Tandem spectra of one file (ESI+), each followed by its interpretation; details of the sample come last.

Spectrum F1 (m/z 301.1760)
(70.065 7)[C4H8N+] (72.081 11)[C4H10N+] (86.096 30)[C5H12N+] (116.071 10)[C5H10NO2+] (132.066 17)[C5H10NO3+] (185.165 15)[C10H21N2O+] (205.134 6)[C12H17N2O+ loss of C2H8O4] (213.123 13)[C10H17N2O3+ loss of C4H8O2] (223.144 9)[C12H19N2O2+ loss of C2H6O3] (243.170 12)[C12H23N2O3+ loss of C2H2O2] (247.144 10)[C14H19N2O2+ loss of 3 H2O] (265.155 9)[C14H21N2O3+ loss of 2 H2O] (283.165 10)[C14H23N2O4+ loss of H2O] (301.176 100)[C14H25N2O5+ (precursor)]
Annotation?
Ion formula probably C14H25N2O5+. Confidence 0.79. It comes off at 0.7 min.
Possible structures for C14H24N2O5 [M+H]+ (probability): 0.16 CC12CN3CC(C)(CN(C1)C3C(O)C(O)C(O)CO)C2=O; 0.84 something else

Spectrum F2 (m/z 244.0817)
(84.044 7)[C4H6NO+] (86.096 50) (87.055 9) (114.055 7)[C5H8NO2+] (115.050 9) (132.102 33) (143.118 6) (146.045 6)[C5H8NO4+ loss of C5H6O2] (152.071 30)[C8H10NO2+ loss of C2H4O4] (180.066 100)[C9H10NO3+ loss of CH2O2 + H2O] (181.069 8) (189.124 7) (198.077 18)[C9H12NO4+ loss of CH2O2] (226.071 15)[C10H12NO5+ loss of H2O]
Annotation?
C10H14NO6+; most likely C10H13NO6 as [M+H]+. No structure assigned. Class: Carboxylic acids and derivatives. Confidence 0.94. It comes off at 0.7 min.
Possible structures for C10H13NO6 [M+H]+ (probability): 0.09 2-(2,6-dioxopiperidin-1-yl)pentanedioic acid, O=C(O)CCC(C(=O)O)N1C(=O)CCCC1=O; 0.04 Cc1cc(O)n(C(CCC(=O)O)C(=O)O)c1O (in silico); 0.87 something else

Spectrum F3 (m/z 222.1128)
(97.065 9)[C6H9O+] (108.045 9)[C6H6NO+] (120.081 15)[C8H10N+] (134.060 35)[C8H8NO+ loss of C4H8O2] (141.091 23)[C8H13O2+ loss of C4H3NO] (155.975 12) (158.096 19)[C11H12N+ loss of CH2O2 + H2O] (176.107 100)[C11H14NO+ loss of CH2O2] (177.111 15) (178.123 11)[C11H16NO+ loss of CO2] (200.973 10) (204.077 19) (204.088 11) (222.112 13)[C12H16NO3+ (precursor)]
Annotation?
C12H16NO3+; most likely C12H15NO3 as [M+H]+. No structure assigned. Confidence 0.94. It comes off at 0.7 min.

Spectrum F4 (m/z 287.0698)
(70.065 21)[C4H8N+] (72.081 28)[C4H10N+] (86.096 29)[C5H12N+] (98.060 30)[C5H8NO+] (116.071 14)[C5H10NO2+] (138.037 42)[C7H8NS+] (184.043 14)[C8H10NO2S+] (185.165 20) (229.064 18)[C9H13N2O3S+ loss of C2H2O2] (241.064 45)[C10H13N2O3S+ loss of CH2O2] (259.075 100)[C10H15N2O4S+ loss of CO] (269.113 16) (270.097 16) (287.070 36)[C11H15N2O5S+ (precursor)]
What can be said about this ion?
C11H15N2O5S+; most likely C11H14N2O5S as [M+H]+. No structure assigned. Confidence 0.72. It comes off at 0.7 min.

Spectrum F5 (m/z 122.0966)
(67.055 6)[C5H7+ loss of C3H5N] (79.018 23) (79.054 12)[C6H7+ loss of C2H5N] (88.023 10) (94.065 7)[C6H8N+ loss of C2H4] (95.049 13) (95.086 6)[C7H11+ loss of HCN] (96.044 6) (100.024 10) (105.034 8) (105.070 100)[C8H9+ loss of NH3] (106.073 7) (107.073 7) (122.097 69)[C8H12N+ (precursor)]
Annotation?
Ion formula C8H12N+; adduct and structure open. Confidence 1.00. It comes off at 0.7 min.

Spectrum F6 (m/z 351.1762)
(72.045 15)[C3H6NO+] (84.081 11)[C5H10N+] (85.028 16)[C4H5O2+] (86.096 72)[C5H12N+] (132.102 91)[C6H14NO2+] (143.118 87)[C7H15N2O+] (167.118 14)[C9H15N2O+] (185.129 67)[C9H17N2O2+] (189.124 66)[C8H17N2O3+] (213.124 11)[C10H17N2O3+] (221.128 24)[C12H17N2O2+] (231.134 100)[C10H19N2O4+] (267.134 52)[C13H19N2O4+ loss of CH8O4] (268.137 13)
Annotation?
C14H27N2O8+; most likely C14H26N2O8 as [M+H]+. No structure assigned. Class: Carboxylic acids and derivatives. Confidence 0.98. It comes off at 0.8 min.

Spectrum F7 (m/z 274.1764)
(72.081 39)[C4H10N+] (118.086 11)[C5H12NO2+] (129.102 100)[C6H13N2O+] (130.106 8) (130.123 4)[C7H16NO+] (157.097 16)[C7H13N2O2+]
Identity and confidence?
C12H24N3O4+; most likely C12H23N3O4 as [M+H]+. No structure assigned. Confidence 1.00. It comes off at 0.8 min.
Possible structures for C12H23N3O4 [M+H]+ (probability): 0.45 Gly-Val-Val, CC(C)C(NC(=O)C(NC(=O)CN)C(C)C)C(=O)O; 0.05 Val-Gly-Val, CC(C)C(N)C(=O)NCC(=O)NC(C(=O)O)C(C)C; 0.50 something else

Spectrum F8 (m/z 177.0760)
(88.022 9) (97.065 100)[C6H9O+ loss of CH4O4] (109.029 32)[C6H5O2+ loss of CH8O3] (113.060 28)[C6H9O2+ loss of CH2O2 + H2O] (117.055 25)[C5H9O3+ loss of C2H4O2] (123.080 10) (127.039 10)[C6H7O3+ loss of CH6O2] (128.951 21) (135.946 10) (141.055 53)[C7H9O3+ loss of 2 H2O] (141.091 78) (146.962 8) (159.077 8) (172.952 19)
What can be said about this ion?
C7H13O5+; most likely C7H12O5 as [M+H]+. No structure assigned. Confidence 0.97. It comes off at 0.8 min.
Possible structures for C7H12O5 [M+H]+ (probability): 0.32 3-Hydroxy-5-methoxy-3-methyl-5-oxopentanoic acid, COC(=O)CC(C)(O)CC(=O)O; 0.68 something else

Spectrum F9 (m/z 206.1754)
(70.065 9) (71.049 9)[C4H7O+] (97.101 11)[C7H13+] (107.086 15)[C8H11+ loss of C2H13NO3] (111.044 10) (125.060 11) (125.096 40)[C8H13O+ loss of C2H11NO2] (143.107 100)[C8H15O2+ loss of C2H9NO] (146.060 15) (153.055 22) (162.055 18) (171.065 15) (178.050 10) (184.970 15)
What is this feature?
C10H24NO3+; most likely C10H20O3 as [M+NH4]+. No structure assigned. Confidence 0.94. It comes off at 0.9 min.

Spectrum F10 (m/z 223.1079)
(73.029 16)[C3H5O2+] (99.044 10)[C5H7O2+] (120.081 100)[C8H10N+] (134.060 12)[C8H8NO+ loss of C3H7NO2] (137.965 13) (155.975 37) (156.983 14) (161.107 26)[C10H13N2+ loss of CH2O3] (165.055 16)[C9H9O3+ loss of C2H6N2] (166.086 55)[C9H12NO2+ loss of C2H3NO] (177.103 24)[C10H13N2O+ loss of CH2O2] (177.956 23) (200.973 30) (207.113 67)
Identity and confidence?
C11H15N2O3+; most likely C11H14N2O3 as [M+H]+. No structure assigned. Confidence 0.92. It comes off at 0.9 min.
Possible structures for C11H14N2O3 [M+H]+ (probability): 0.25 Glycyl-phenylalanine, NCC(=O)NC(Cc1ccccc1)C(=O)O; 0.75 something else

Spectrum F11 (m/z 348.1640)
(70.065 5) (84.081 4) (85.028 12)[C4H5O2+] (86.097 6) (105.070 4)[C8H9+] (127.039 5)[C6H7O3+] (151.076 100)[C9H11O2+] (152.079 12) (169.086 5)[C9H13O3+]
Annotation?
Ion formula C15H26NO8+; adduct and structure open. Class: Organooxygen compounds. Confidence 1.00. It comes off at 1.0 min.

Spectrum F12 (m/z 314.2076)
(70.065 6)[C4H8N+] (72.081 9)[C4H10N+] (84.081 6)[C5H10N+] (95.060 8)[C5H7N2+] (110.071 50)[C5H8N3+] (111.075 4) (112.087 8)[C5H10N3+] (116.071 16)[C5H10NO2+] (149.060 8) (156.077 14)[C6H10N3O2+] (171.149 4) (268.202 31)[C14H26N3O2+ loss of CH2O2] (269.205 5) (314.207 100)[C15H28N3O4+ (precursor)]
What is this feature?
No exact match. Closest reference: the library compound, CCCCCCCCC(=O)NC(Cc1c[nH]cn1)C(=O)O ([M+H]+ 296.1969), shifted by +18.0106 (+H2O). That gives C15H28N3O4+. The link is tentative. It comes off at 1.0 min.

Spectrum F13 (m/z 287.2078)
(60.056 27) (70.065 27)[C4H8N+] (72.081 24)[C4H10N+] (84.081 12)[C5H10N+] (114.103 15)[C5H12N3+] (116.071 23)[C5H10NO2+] (130.098 15)[C5H12N3O+] (144.102 13)[C7H14NO2+] (171.113 10)[C8H15N2O2+] (182.154 50)[C11H20NO+] (184.170 23)[C11H22NO+] (228.160 15)[C12H22NO3+ loss of CH5N3] (261.055 17) (287.208 100)[C13H27N4O3+ (precursor)]
What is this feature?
Ion formula probably C13H27N4O3+. Confidence 0.65. It comes off at 1.1 min.

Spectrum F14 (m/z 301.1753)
(70.065 27)[C4H8N+] (84.081 10)[C5H10N+] (86.096 17)[C5H12N+] (116.071 46)[C5H10NO2+] (213.123 17)[C10H17N2O3+ loss of C4H8O2] (235.144 16)[C13H19N2O2+ loss of CH6O3] (237.160 14)[C13H21N2O2+ loss of CH2O2 + H2O] (243.171 12)[C12H23N2O3+ loss of C2H2O2] (247.144 10)[C14H19N2O2+ loss of 3 H2O] (253.154 26)[C13H21N2O3+ loss of CH4O2] (265.155 25)[C14H21N2O3+ loss of 2 H2O] (283.165 100)[C14H23N2O4+ loss of H2O] (284.169 10) (301.175 33)[C14H25N2O5+ (precursor)]
What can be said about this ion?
Ion formula C14H25N2O5+; adduct and structure open. Confidence 0.99. It comes off at 1.1 min.

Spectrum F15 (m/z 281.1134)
(87.044 16)[C4H7O2+] (88.039 16)[C3H6NO2+] (120.081 100)[C8H10N+] (130.087 13)[C6H12NO2+] (136.062 22)[C7H8N2O+•] (136.076 14)[C8H10NO+] (164.093 39) (166.086 70)[C9H12NO2+] (169.049 37)[C8H9O4+] (175.087 17)[C10H11N2O+] (176.071 13)[C10H10NO2+] (200.072 13)[C12H10NO2+ loss of CH7NO3] (221.092 17)[C11H13N2O3+ loss of C2H4O2] (235.108 13)[C12H15N2O3+ loss of CH2O2]
What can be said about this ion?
Asp-Phe, NC(CC(=O)O)C(=O)NC(Cc1ccccc1)C(=O)O or a close isomer (C13H16N2O5, [M+H]+). Class: Carboxylic acids and derivatives. Confidence 0.94. It comes off at 1.1 min.
Possible structures for C13H16N2O5 [M+H]+ (probability): 0.94 Asp-Phe, NC(CC(=O)O)C(=O)NC(Cc1ccccc1)C(=O)O; 0.06 something else

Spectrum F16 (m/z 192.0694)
(56.050 40)[C3H6N+] (61.011 20)[C2H5S+] (98.060 65)[C5H8NO+ loss of C2H6O2S] (102.055 6)[C4H8NO2+ loss of C3H6OS] (104.053 100)[C4H10NS+ loss of C3H4O3] (105.056 4) (133.032 33)[C5H9O2S+ loss of C2H5NO] (144.066 95)[C6H10NO3+ loss of CH4S] (145.069 6) (146.064 17)[C6H12NOS+ loss of CH2O2] (150.058 57)[C5H12NO2S+ loss of C2H2O] (170.973 9) (188.925 5) (192.066 5)
Annotation?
[M+H]+ of N-acetyl-dl-methionine (C7H13NO3S); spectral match. CSCCC(N=C(C)O)C(=O)O The isomer CCCC(=O)NC(CS)C(=O)O fits about as well. Class: Organic acids and derivatives / Carboxylic acids and derivatives. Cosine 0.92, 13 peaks. It comes off at 1.1 min.

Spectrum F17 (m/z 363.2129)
(72.081 12)[C4H10N+] (86.096 23)[C5H12N+] (150.092 37)[C9H12NO+] (152.107 12)[C9H14NO+] (164.107 17)[C10H14NO+] (166.123 8)[C10H16NO+] (168.102 9)[C9H14NO2+] (182.118 7)[C10H16NO2+] (186.113 28)[C9H16NO3+] (200.129 9)[C10H18NO3+] (263.176 17)[C15H23N2O2+] (309.181 100)[C16H25N2O4+ loss of 3 H2O] (310.184 17) (327.192 8)[C16H27N2O5+ loss of 2 H2O]
What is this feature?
C16H31N2O7+; most likely C16H30N2O7 as [M+H]+. No structure assigned. Confidence 0.72. It comes off at 1.2 min.

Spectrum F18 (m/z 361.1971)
(86.096 16)[C5H12N+] (116.071 22)[C5H10NO2+] (150.092 19)[C9H12NO+] (164.107 32)[C10H14NO+] (182.118 13)[C10H16NO2+] (200.129 83)[C10H18NO3+] (203.104 18)[C8H15N2O4+] (231.097 14)[C9H15N2O5+] (263.175 12)[C15H23N2O2+ loss of CH6O5] (307.165 100)[C16H23N2O4+ loss of 3 H2O] (308.169 17) (309.181 95) (325.175 54)[C16H25N2O5+ loss of 2 H2O] (343.186 14)[C16H27N2O6+ loss of H2O]
What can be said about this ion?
C16H29N2O7+; most likely C16H28N2O7 as [M+H]+. No structure assigned. Confidence 0.81. It comes off at 1.2 min.

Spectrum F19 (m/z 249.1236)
(85.065 10)[C5H9O+] (144.081 38)[C10H10N+] (158.096 73)[C11H12N+ loss of C2H5NO3] (167.107 9)[C10H15O2+ loss of C3H2N2O] (168.081 17)[C12H10N+ loss of CH7NO3] (172.076 54)[C11H10NO+ loss of C2H7NO2] (188.071 13)[C11H10NO2+ loss of C2H7NO] (196.076 11)[C13H10NO+ loss of 2 H2O + NH3] (202.087 9)[C12H12NO2+ loss of CH5NO] (214.086 50)[C13H12NO2+ loss of H2O + NH3] (231.113 37)[C13H15N2O2+ loss of H2O] (232.097 100)[C13H14NO3+ loss of NH3] (233.100 18) (249.123 16)[C13H17N2O3+ (precursor)]
Identity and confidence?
C13H17N2O3+; most likely C13H16N2O3 as [M+H]+. No structure assigned. Confidence 0.78. It comes off at 1.2 min.
Possible structures for C13H16N2O3 [M+H]+ (probability): 0.19 2-amino-3-[2-(2-hydroxyethyl)-1H-indol-3-yl]propanoic acid, NC(Cc1c(CCO)[nH]c2ccccc12)C(=O)O; 0.03 NC(CC12OCCC1Nc1ccccc12)C(=O)O; 0.03 NC(CC12CCOC1Nc1ccccc12)C(=O)O; 0.75 something else

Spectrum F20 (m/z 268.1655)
(89.060 5) (95.060 100)[C5H7N2+] (96.064 5) (103.039 6)[C4H7O3+] (112.087 41)[C5H10N3+] (136.062 5) (250.155 21)[C13H20N3O2+ loss of H2O] (268.166 88)[C13H22N3O3+ (precursor)]
What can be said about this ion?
C13H22N3O3+; most likely C13H21N3O3 as [M+H]+. No structure assigned. Class: Fatty Acyls. Confidence 0.97. It comes off at 1.2 min.
Possible structures for C13H21N3O3 [M+H]+ (probability): 0.18 O=C(O)CCCCCCC(=O)NCCc1cnc[nH]1 (in silico); 0.82 something else

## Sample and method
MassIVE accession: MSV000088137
